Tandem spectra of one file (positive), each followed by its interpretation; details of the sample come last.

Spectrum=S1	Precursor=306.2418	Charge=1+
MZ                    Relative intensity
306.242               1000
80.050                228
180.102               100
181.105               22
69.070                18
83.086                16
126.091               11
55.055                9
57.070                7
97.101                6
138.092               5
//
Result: Ion formula C19H32NO2+; adduct and structure open. Observed at 4.4 min.
Peaks: 69.070 C5H9+ | 80.050 C5H6N+ | 83.086 C6H11+ | 126.091 C7H12NO+ (C12H20O lost) | 180.102 C10H14NO2+ (C9H18 lost) | 306.242 C19H32NO2+ (precursor)

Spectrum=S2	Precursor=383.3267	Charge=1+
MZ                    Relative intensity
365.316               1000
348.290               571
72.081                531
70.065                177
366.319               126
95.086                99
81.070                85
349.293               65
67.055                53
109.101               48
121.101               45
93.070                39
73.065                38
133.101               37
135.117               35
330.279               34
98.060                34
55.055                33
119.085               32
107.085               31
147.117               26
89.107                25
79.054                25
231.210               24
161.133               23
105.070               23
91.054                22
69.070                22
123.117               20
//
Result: Likely formula C22H42N2O3 ([M+H]+, ion C22H43N2O3+). Observed at 4.6 min.
Peaks: 67.055 C5H7+ | 70.065 C4H8N+ | 72.081 C4H10N+ | 81.070 C6H9+ | 95.086 C7H11+ | 109.101 C8H13+ | 121.101 C9H13+ | 348.290 C22H38NO2+ (H2O + NH3 lost) | 365.316 C22H41N2O2+ (H2O lost)

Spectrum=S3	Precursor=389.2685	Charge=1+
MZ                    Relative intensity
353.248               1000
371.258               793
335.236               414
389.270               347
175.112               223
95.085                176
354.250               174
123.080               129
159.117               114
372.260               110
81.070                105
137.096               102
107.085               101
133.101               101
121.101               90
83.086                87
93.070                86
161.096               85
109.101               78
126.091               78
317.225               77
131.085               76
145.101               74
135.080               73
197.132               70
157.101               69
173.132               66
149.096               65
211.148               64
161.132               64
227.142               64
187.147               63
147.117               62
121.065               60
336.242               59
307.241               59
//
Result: Ion formula C24H37O4+; adduct and structure open. Class: Steroids and steroid derivatives. Observed at 4.6 min.
Peaks: 81.070 C6H9+ | 83.086 C6H11+ | 93.070 C7H9+ | 95.085 C7H11+ | 107.085 C8H11+ | 109.101 C8H13+ | 121.065 C8H9O+ | 121.101 C9H13+ | 123.080 C8H11O+ | 131.085 C10H11+ | 133.101 C10H13+ | 135.080 C9H11O+ | 137.096 C9H13O+ | 145.101 C11H13+ | 147.117 C11H15+ | 149.096 C10H13O+ | 157.101 C12H13+ | 159.117 C12H15+ | 161.096 C11H13O+ | 161.132 C12H17+ | 173.132 C13H17+ | 175.112 C12H15O+ | 187.147 C14H19+ | 197.132 C15H17+ (C9H20O4 lost) | 211.148 C16H19+ (C8H18O4 lost) | 227.142 C16H19O+ (C8H18O3 lost) | 307.241 C23H31+ (CH6O4 lost) | 317.225 C24H29+ (H8O4 lost) | 335.236 C24H31O+ (3 H2O lost) | 353.248 C24H33O2+ (2 H2O lost) | 371.258 C24H35O3+ (H2O lost) | 389.270 C24H37O4+ (precursor)

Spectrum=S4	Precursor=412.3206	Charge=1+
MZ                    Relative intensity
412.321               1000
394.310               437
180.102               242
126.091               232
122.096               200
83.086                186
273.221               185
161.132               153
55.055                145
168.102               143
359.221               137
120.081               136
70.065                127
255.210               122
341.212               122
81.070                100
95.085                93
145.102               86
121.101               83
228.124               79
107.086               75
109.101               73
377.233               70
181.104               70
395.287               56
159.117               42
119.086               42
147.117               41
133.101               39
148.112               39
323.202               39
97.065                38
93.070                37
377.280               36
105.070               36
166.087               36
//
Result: Ion formula C27H42NO2+; adduct and structure open. Class: Steroids and steroid derivatives. Observed at 4.4 min.
Peaks: 55.055 C4H7+ | 70.065 C4H8N+ | 81.070 C6H9+ | 83.086 C6H11+ | 93.070 C7H9+ | 95.085 C7H11+ | 97.065 C6H9O+ | 105.070 C8H9+ | 107.086 C8H11+ | 109.101 C8H13+ | 119.086 C9H11+ | 120.081 C8H10N+ | 121.101 C9H13+ | 122.096 C8H12N+ | 126.091 C7H12NO+ | 133.101 C10H13+ | 145.102 C11H13+ | 147.117 C11H15+ | 148.112 C10H14N+ | 159.117 C12H15+ | 161.132 C12H17+ | 166.087 C9H12NO2+ | 168.102 C9H14NO2+ | 180.102 C10H14NO2+ | 255.210 C19H27+ (C8H15NO2 lost) | 273.221 C19H29O+ (C8H13NO lost) | 394.310 C27H40NO+ (H2O lost) | 412.321 C27H42NO2+ (precursor)

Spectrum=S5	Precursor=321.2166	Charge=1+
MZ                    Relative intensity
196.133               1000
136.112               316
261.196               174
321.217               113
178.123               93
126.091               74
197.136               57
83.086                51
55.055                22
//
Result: Best ion formula, uncertain: C18H29N2O3+. Observed at 4.3 min.
Peaks: 83.086 C6H11+ | 126.091 C7H12NO+ (C11H17NO2 lost) | 136.112 C9H14N+ (C9H15NO3 lost) | 178.123 C11H16NO+ (C7H13NO2 lost) | 196.133 C11H18NO2+ (C7H11NO lost) | 261.196 C16H25N2O+ (C2H4O2 lost) | 321.217 C18H29N2O3+ (precursor)

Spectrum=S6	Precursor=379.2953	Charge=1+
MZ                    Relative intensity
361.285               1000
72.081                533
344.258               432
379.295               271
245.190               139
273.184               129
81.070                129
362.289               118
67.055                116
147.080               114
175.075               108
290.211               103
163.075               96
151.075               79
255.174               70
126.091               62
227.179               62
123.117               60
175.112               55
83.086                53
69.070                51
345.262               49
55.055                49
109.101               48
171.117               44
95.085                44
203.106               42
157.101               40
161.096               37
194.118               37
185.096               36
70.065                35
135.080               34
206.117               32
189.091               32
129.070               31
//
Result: Likely formula C22H38N2O3 ([M+H]+, ion C22H39N2O3+). Observed at 4.6 min.
Peaks: 55.055 C4H7+ | 67.055 C5H7+ | 69.070 C5H9+ | 72.081 C4H10N+ | 81.070 C6H9+ | 83.086 C6H11+ | 95.085 C7H11+ | 109.101 C8H13+ | 123.117 C9H15+ | 126.091 C7H12NO+ | 147.080 C10H11O+ | 151.075 C9H11O2+ | 157.101 C12H13+ | 163.075 C10H11O2+ | 171.117 C13H15+ | 175.075 C11H11O2+ | 175.112 C12H15O+ | 203.106 C13H15O2+ (C9H24N2O lost) | 245.190 C17H25O+ (C5H14N2O2 lost) | 290.211 C18H28NO2+ (C4H11NO lost) | 344.258 C22H34NO2+ (H2O + NH3 lost) | 361.285 C22H37N2O2+ (H2O lost) | 379.295 C22H39N2O3+ (precursor)

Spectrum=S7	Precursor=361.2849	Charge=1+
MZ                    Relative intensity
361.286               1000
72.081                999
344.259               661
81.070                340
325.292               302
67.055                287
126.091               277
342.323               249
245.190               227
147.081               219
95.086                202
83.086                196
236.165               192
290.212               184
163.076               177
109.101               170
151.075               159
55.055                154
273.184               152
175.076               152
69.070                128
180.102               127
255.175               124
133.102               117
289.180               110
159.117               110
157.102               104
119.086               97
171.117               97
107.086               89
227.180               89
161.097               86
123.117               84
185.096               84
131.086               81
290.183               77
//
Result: Ion formula C22H37N2O2+; adduct and structure open. Observed at 4.6 min.
Peaks: 55.055 C4H7+ | 67.055 C5H7+ | 69.070 C5H9+ | 72.081 C4H10N+ | 81.070 C6H9+ | 83.086 C6H11+ | 95.086 C7H11+ | 107.086 C8H11+ | 109.101 C8H13+ | 119.086 C9H11+ | 123.117 C9H15+ | 126.091 C7H12NO+ | 131.086 C10H11+ | 133.102 C10H13+ | 147.081 C10H11O+ | 151.075 C9H11O2+ | 157.102 C12H13+ | 159.117 C12H15+ | 161.097 C11H13O+ | 163.076 C10H11O2+ (C12H26N2 lost) | 171.117 C13H15+ (C9H22N2O2 lost) | 175.076 C11H11O2+ (C11H26N2 lost) | 180.102 C10H14NO2+ (C12H23N lost) | 185.096 C13H13O+ (C9H24N2O lost) | 227.180 C17H23+ (C5H14N2O2 lost) | 236.165 C14H22NO2+ (C8H15N lost) | 245.190 C17H25O+ (C5H12N2O lost) | 273.184 C18H25O2+ (C4H12N2 lost) | 290.212 C18H28NO2+ (C4H9N lost) | 344.259 C22H34NO2+ (NH3 lost) | 361.286 C22H37N2O2+ (precursor)

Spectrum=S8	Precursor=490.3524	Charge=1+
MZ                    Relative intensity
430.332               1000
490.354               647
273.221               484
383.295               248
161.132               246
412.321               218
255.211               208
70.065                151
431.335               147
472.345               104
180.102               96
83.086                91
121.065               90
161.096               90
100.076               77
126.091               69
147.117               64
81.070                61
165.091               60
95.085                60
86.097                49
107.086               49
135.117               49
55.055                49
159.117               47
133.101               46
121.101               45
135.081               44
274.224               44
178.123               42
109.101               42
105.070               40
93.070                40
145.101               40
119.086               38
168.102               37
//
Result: Ion formula C29H48NO5+; adduct and structure open. Class: Steroids and steroid derivatives. Observed at 4.4 min.
Peaks: 55.055 C4H7+ | 70.065 C4H8N+ | 81.070 C6H9+ | 83.086 C6H11+ | 86.097 C5H12N+ | 93.070 C7H9+ | 95.085 C7H11+ | 100.076 C5H10NO+ | 105.070 C8H9+ | 107.086 C8H11+ | 109.101 C8H13+ | 121.065 C8H9O+ | 121.101 C9H13+ | 126.091 C7H12NO+ | 133.101 C10H13+ | 135.081 C9H11O+ | 135.117 C10H15+ | 145.101 C11H13+ | 147.117 C11H15+ | 159.117 C12H15+ | 161.096 C11H13O+ | 161.132 C12H17+ | 165.091 C10H13O2+ | 178.123 C11H16NO+ | 180.102 C10H14NO2+ | 255.211 C19H27+ | 273.221 C19H29O+ | 383.295 C26H39O2+ (C3H9NO3 lost) | 412.321 C27H42NO2+ (C2H6O3 lost) | 430.332 C27H44NO3+ (C2H4O2 lost) | 472.345 C29H46NO4+ (H2O lost) | 490.354 C29H48NO5+ (precursor)

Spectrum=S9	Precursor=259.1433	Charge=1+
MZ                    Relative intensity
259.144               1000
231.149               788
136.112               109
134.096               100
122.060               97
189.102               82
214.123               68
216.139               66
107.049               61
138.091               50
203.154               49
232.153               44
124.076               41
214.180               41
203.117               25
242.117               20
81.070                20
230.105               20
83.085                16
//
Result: Likely formula C15H18N2O2 ([M+H]+, ion C15H19N2O2+). Observed at 4.3 min.
Structure candidates for C15H18N2O2 [M+H]+, most likely first: CCC1=C(C)C(=O)NC1=Cc1[nH]c(C=O)c(C)c1C 0.33 | something else 0.67
Peaks: 107.049 C7H7O+ (C8H12N2O lost) | 122.060 C7H8NO+ (C8H11NO lost) | 124.076 C7H10NO+ (C8H9NO lost) | 134.096 C9H12N+ (C6H7NO2 lost) | 136.112 C9H14N+ (C6H5NO2 lost) | 138.091 C8H12NO+ (C7H7NO lost) | 189.102 C11H13N2O+ (C4H6O lost) | 203.154 C13H19N2+ (C2O2 lost) | 214.123 C14H16NO+ (CH3NO lost) | 216.139 C14H18NO+ (HNCO lost) | 231.149 C14H19N2O+ (CO lost) | 259.144 C15H19N2O2+ (precursor)

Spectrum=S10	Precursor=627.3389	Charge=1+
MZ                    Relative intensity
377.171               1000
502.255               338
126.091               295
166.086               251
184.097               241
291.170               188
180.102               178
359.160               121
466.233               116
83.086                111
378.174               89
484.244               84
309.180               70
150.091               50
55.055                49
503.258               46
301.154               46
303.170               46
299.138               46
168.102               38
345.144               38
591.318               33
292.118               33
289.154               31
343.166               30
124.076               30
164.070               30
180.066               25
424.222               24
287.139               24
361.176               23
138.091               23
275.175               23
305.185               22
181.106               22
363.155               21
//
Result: Likely formula C33H46N4O8 ([M+H]+, ion C33H47N4O8+). Class: Tetrapyrroles and derivatives. Observed at 4.3 min.
Peaks: 55.055 C4H7+ | 83.086 C6H11+ | 126.091 C7H12NO+ | 150.091 C9H12NO+ | 166.086 C9H12NO2+ | 180.102 C10H14NO2+ | 184.097 C9H14NO3+ | 291.170 C16H23N2O3+ | 299.138 C17H19N2O3+ | 301.154 C17H21N2O3+ | 303.170 C17H23N2O3+ | 309.180 C16H25N2O4+ | 359.160 C19H23N2O5+ | 377.171 C19H25N2O6+ | 466.233 C26H32N3O5+ (C7H15NO3 lost) | 484.244 C26H34N3O6+ (C7H13NO2 lost) | 502.255 C26H36N3O7+ (C7H11NO lost)

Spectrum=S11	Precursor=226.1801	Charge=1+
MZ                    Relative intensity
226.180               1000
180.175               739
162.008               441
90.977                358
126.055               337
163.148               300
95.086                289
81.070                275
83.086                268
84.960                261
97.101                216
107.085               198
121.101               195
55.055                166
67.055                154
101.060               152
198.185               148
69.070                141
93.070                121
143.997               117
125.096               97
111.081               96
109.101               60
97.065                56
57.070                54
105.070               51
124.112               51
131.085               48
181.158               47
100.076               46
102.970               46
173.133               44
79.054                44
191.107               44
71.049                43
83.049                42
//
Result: Ion formula C13H24NO2+; adduct and structure open. Observed at 4.4 min.
Peaks: 55.055 C4H7+ (C9H17NO2 lost) | 57.070 C4H9+ (C9H15NO2 lost) | 67.055 C5H7+ (C8H17NO2 lost) | 69.070 C5H9+ (C8H15NO2 lost) | 71.049 C4H7O+ (C9H17NO lost) | 79.054 C6H7+ (C7H17NO2 lost) | 81.070 C6H9+ (C7H15NO2 lost) | 83.049 C5H7O+ (C8H17NO lost) | 83.086 C6H11+ (C7H13NO2 lost) | 93.070 C7H9+ (C6H15NO2 lost) | 95.086 C7H11+ (C6H13NO2 lost) | 97.065 C6H9O+ (C7H15NO lost) | 97.101 C7H13+ (C6H11NO2 lost) | 100.076 C5H10NO+ (C8H14O lost) | 101.060 C5H9O2+ (C8H15N lost) | 105.070 C8H9+ (C5H15NO2 lost) | 107.085 C8H11+ (C5H13NO2 lost) | 109.101 C8H13+ (C5H11NO2 lost) | 111.081 C7H11O+ (C6H13NO lost) | 121.101 C9H13+ (C4H11NO2 lost) | 124.112 C8H14N+ (C5H10O2 lost) | 125.096 C8H13O+ (C5H11NO lost) | 126.055 C6H8NO2+ (C7H16 lost) | 131.085 C10H11+ (C3H13NO2 lost) | 163.148 C12H19+ (CH5NO2 lost) | 173.133 C13H17+ (2 H2O + NH3 lost) | 180.175 C12H22N+ (CH2O2 lost) | 181.158 C12H21O+ (CH3NO lost) | 198.185 C12H24NO+ (CO lost) | 226.180 C13H24NO2+ (precursor)

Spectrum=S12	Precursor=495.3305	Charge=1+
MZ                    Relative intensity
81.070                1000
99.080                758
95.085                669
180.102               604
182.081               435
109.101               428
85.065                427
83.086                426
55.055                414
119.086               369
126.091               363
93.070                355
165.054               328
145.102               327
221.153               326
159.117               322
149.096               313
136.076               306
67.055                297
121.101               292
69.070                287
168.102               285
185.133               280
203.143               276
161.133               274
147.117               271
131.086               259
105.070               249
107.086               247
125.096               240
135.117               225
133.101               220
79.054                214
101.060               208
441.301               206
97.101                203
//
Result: Ion formula C28H47O7+; adduct and structure open. Observed at 4.4 min.
Structure candidates for C28H46O7 [M+H]+, most likely first: Pladienolide A, CCC(O)C(C)C1OC1CC(C)C=CC=C(C)C1OC(=O)CC(O)CCC(C)(O)C(O)C=CC1C 0.10 | CCC(O)C(C)C1OC1CC(C)C=CC=CC1OC(=O)C(C)C(O)CCC(C)(O)C(O)C=CC1C 0.07 | CCC(O)C(C)C1OC1CC(C)(O)C=CC=C(C)C1OC(=O)CC(O)CCC(C)(O)CC=CC1C 0.04 | CCC(O)C(C)C1OC1CC(C)C=CC=C(C)C1OC(=O)CC(O)CCC(C)(O)CCC(=O)C1C 0.03 | something else 0.76
Peaks: 55.055 C4H7+ | 67.055 C5H7+ | 69.070 C5H9+ | 79.054 C6H7+ | 81.070 C6H9+ | 83.086 C6H11+ | 85.065 C5H9O+ | 93.070 C7H9+ | 95.085 C7H11+ | 97.101 C7H13+ | 99.080 C6H11O+ | 101.060 C5H9O2+ | 105.070 C8H9+ | 107.086 C8H11+ | 109.101 C8H13+ | 119.086 C9H11+ | 121.101 C9H13+ | 125.096 C8H13O+ | 131.086 C10H11+ | 133.101 C10H13+ | 135.117 C10H15+ | 145.102 C11H13+ | 147.117 C11H15+ | 149.096 C10H13O+ | 159.117 C12H15+ | 161.133 C12H17+ | 165.054 C9H9O3+ | 185.133 C14H17+ | 203.143 C14H19O+ | 221.153 C14H21O2+ | 441.301 C28H41O4+ (3 H2O lost)

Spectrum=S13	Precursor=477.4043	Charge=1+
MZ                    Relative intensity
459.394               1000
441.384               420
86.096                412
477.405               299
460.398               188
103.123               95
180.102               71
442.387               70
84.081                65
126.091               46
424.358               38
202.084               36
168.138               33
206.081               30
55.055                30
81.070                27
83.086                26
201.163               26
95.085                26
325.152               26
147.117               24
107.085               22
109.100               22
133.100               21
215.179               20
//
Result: Likely formula C29H52N2O3 ([M+H]+, ion C29H53N2O3+). Class: Steroids and steroid derivatives. Observed at 4.3 min.
Structure candidates for C29H52N2O3 [M+H]+, most likely first: CC(CCC(=O)NCCCCCN)C1CCC2C3CCC4CC(O)CCC4(C)C3CC(O)C12C (in silico) 0.11 | something else 0.89
Peaks: 84.081 C5H10N+ | 86.096 C5H12N+ | 103.123 C5H15N2+ | 126.091 C7H12NO+ | 180.102 C10H14NO2+ | 441.384 C29H49N2O+ (2 H2O lost) | 459.394 C29H51N2O2+ (H2O lost) | 477.405 C29H53N2O3+ (precursor)

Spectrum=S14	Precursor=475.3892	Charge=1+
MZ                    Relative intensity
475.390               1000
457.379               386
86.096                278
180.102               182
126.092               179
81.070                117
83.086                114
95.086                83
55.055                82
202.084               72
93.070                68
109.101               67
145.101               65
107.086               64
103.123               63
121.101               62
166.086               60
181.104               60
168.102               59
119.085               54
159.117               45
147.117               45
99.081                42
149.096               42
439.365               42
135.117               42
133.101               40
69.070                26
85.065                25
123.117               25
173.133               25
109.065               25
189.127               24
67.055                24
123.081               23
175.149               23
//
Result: Best ion formula, uncertain: C29H51N2O3+. Observed at 4.6 min.
Peaks: 55.055 C4H7+ | 67.055 C5H7+ | 69.070 C5H9+ | 81.070 C6H9+ | 83.086 C6H11+ | 85.065 C5H9O+ | 86.096 C5H12N+ | 93.070 C7H9+ | 95.086 C7H11+ | 99.081 C6H11O+ | 103.123 C5H15N2+ | 107.086 C8H11+ | 109.065 C7H9O+ | 109.101 C8H13+ | 119.085 C9H11+ | 121.101 C9H13+ | 123.081 C8H11O+ | 123.117 C9H15+ | 126.092 C7H12NO+ | 133.101 C10H13+ | 135.117 C10H15+ | 145.101 C11H13+ | 147.117 C11H15+ | 149.096 C10H13O+ | 159.117 C12H15+ | 166.086 C9H12NO2+ | 168.102 C9H14NO2+ | 173.133 C13H17+ | 175.149 C13H19+ | 180.102 C10H14NO2+ | 189.127 C13H17O+ | 457.379 C29H49N2O2+ (H2O lost) | 475.390 C29H51N2O3+ (precursor)

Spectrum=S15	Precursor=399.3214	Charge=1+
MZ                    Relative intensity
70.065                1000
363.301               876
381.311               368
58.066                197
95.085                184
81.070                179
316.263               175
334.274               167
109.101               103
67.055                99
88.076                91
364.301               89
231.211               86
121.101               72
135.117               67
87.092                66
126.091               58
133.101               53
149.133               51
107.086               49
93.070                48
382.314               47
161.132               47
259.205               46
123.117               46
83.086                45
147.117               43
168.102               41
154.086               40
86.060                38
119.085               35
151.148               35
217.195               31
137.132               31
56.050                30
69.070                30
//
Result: Likely formula C22H42N2O4 ([M+H]+, ion C22H43N2O4+). Observed at 4.5 min.
Peaks: 58.066 C3H8N+ | 67.055 C5H7+ | 70.065 C4H8N+ | 81.070 C6H9+ | 83.086 C6H11+ | 87.092 C4H11N2+ | 88.076 C4H10NO+ | 93.070 C7H9+ | 95.085 C7H11+ | 107.086 C8H11+ | 109.101 C8H13+ | 121.101 C9H13+ | 123.117 C9H15+ | 126.091 C7H12NO+ | 133.101 C10H13+ | 135.117 C10H15+ | 147.117 C11H15+ | 149.133 C11H17+ | 154.086 C8H12NO2+ | 161.132 C12H17+ | 168.102 C9H14NO2+ | 316.263 C21H34NO+ (CH9NO3 lost) | 334.274 C21H36NO2+ (CH7NO2 lost) | 363.301 C22H39N2O2+ (2 H2O lost) | 381.311 C22H41N2O3+ (H2O lost)

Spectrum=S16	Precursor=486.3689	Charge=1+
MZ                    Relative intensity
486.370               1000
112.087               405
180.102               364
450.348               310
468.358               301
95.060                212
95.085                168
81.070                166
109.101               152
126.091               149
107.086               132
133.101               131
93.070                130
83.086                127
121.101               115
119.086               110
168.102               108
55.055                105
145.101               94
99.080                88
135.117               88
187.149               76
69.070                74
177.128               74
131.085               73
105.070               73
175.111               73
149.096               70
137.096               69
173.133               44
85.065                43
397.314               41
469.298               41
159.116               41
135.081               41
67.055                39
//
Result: Likely formula C29H47N3O3 ([M+H]+, ion C29H48N3O3+). Class: Steroids and steroid derivatives. Observed at 4.6 min.
Peaks: 55.055 C4H7+ | 67.055 C5H7+ | 69.070 C5H9+ | 81.070 C6H9+ | 83.086 C6H11+ | 85.065 C5H9O+ | 93.070 C7H9+ | 95.060 C5H7N2+ | 95.085 C7H11+ | 99.080 C6H11O+ | 105.070 C8H9+ | 107.086 C8H11+ | 109.101 C8H13+ | 112.087 C5H10N3+ | 119.086 C9H11+ | 121.101 C9H13+ | 126.091 C7H12NO+ | 131.085 C10H11+ | 133.101 C10H13+ | 135.081 C9H11O+ | 135.117 C10H15+ | 137.096 C9H13O+ | 145.101 C11H13+ | 149.096 C10H13O+ | 159.116 C12H15+ | 168.102 C9H14NO2+ | 173.133 C13H17+ | 175.111 C12H15O+ | 177.128 C12H17O+ | 180.102 C10H14NO2+ | 187.149 C14H19+ | 450.348 C29H44N3O+ (2 H2O lost) | 468.358 C29H46N3O2+ (H2O lost) | 486.370 C29H48N3O3+ (precursor)

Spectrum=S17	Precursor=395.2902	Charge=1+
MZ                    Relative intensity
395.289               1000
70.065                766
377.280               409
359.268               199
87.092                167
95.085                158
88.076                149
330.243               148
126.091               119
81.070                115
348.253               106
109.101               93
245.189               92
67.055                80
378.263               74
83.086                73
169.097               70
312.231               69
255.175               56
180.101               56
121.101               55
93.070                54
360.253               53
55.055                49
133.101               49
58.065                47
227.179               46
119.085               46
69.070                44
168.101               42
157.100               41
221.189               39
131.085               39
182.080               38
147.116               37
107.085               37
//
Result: Ion formula C22H39N2O4+; adduct and structure open. Observed at 4.4 min.
Peaks: 55.055 C4H7+ | 58.065 C3H8N+ | 67.055 C5H7+ | 69.070 C5H9+ | 70.065 C4H8N+ | 81.070 C6H9+ | 83.086 C6H11+ | 87.092 C4H11N2+ | 88.076 C4H10NO+ | 93.070 C7H9+ | 95.085 C7H11+ | 107.085 C8H11+ | 109.101 C8H13+ | 119.085 C9H11+ | 121.101 C9H13+ | 126.091 C7H12NO+ | 131.085 C10H11+ | 133.101 C10H13+ | 147.116 C11H15+ | 168.101 C9H14NO2+ | 169.097 C8H13N2O2+ | 180.101 C10H14NO2+ | 182.080 C9H12NO3+ | 221.189 C15H25O+ (C7H14N2O3 lost) | 245.189 C17H25O+ (C5H14N2O3 lost) | 312.231 C21H30NO+ (CH9NO3 lost) | 330.243 C21H32NO2+ (CH7NO2 lost) | 348.253 C21H34NO3+ (CH5NO lost) | 359.268 C22H35N2O2+ (2 H2O lost) | 360.253 C22H34NO3+ (H2O + NH3 lost) | 377.280 C22H37N2O3+ (H2O lost) | 378.263 C22H36NO4+ (NH3 lost) | 395.289 C22H39N2O4+ (precursor)

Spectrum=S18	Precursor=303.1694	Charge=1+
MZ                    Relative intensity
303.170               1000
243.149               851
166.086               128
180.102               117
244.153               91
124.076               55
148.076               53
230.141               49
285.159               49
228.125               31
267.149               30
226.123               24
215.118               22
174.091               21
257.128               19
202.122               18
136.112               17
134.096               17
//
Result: Ion formula C17H23N2O3+; adduct and structure open. Class: Tetrapyrroles and derivatives. Observed at 4.6 min.
Peaks: 124.076 C7H10NO+ (C10H13NO2 lost) | 148.076 C9H10NO+ (C8H13NO2 lost) | 166.086 C9H12NO2+ (C8H11NO lost) | 180.102 C10H14NO2+ (C7H9NO lost) | 243.149 C15H19N2O+ (C2H4O2 lost) | 285.159 C17H21N2O2+ (H2O lost) | 303.170 C17H23N2O3+ (precursor)

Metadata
Organism: Homo sapiens
Instrument: Q Exactive
Sample metadata: method: C18 RP UHPLC positive, Q Exactive; treatment: stored dry (no buffer); material: stool
Title: Neurogerm Core buffer-stored samples.
Tags: GNPS, Metabolomics, Stool, Feces, Buffered, Optimization
Accession: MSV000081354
